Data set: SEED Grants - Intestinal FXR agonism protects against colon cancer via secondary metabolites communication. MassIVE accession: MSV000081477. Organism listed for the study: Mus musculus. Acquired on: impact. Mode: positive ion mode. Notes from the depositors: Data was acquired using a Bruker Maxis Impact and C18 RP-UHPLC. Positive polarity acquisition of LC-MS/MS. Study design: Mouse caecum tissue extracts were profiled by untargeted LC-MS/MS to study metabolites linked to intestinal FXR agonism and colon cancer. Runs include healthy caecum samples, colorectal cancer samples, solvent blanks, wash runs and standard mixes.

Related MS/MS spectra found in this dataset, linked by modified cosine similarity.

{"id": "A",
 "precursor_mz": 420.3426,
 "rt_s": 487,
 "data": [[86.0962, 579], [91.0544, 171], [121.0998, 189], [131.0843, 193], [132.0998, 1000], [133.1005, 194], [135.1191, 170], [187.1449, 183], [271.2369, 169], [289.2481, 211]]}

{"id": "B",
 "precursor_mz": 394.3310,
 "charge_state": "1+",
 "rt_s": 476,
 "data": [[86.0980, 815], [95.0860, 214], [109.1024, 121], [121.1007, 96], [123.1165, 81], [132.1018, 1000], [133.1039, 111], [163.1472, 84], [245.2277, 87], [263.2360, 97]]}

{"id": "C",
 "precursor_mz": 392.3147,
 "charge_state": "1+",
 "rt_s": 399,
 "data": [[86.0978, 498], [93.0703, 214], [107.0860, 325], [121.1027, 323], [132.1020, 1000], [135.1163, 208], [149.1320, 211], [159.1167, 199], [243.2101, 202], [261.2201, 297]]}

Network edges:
B to A: +26.0116, +C2H2
C to B: +2.0163, +H2

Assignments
B: Lipid FA 18:2 amide of leucine (C24H43NO3, [M+H]+), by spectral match. Double-bond position and branching are not determined.
A: B +C2H2, so C26H45NO3 as [M+H]+; structure inferred from the neighbour only. Suggests C2H2 more (two carbons and a double bond).
C: C24H42NO3+; most likely C24H41NO3 as [M+H]+. No structure assigned.
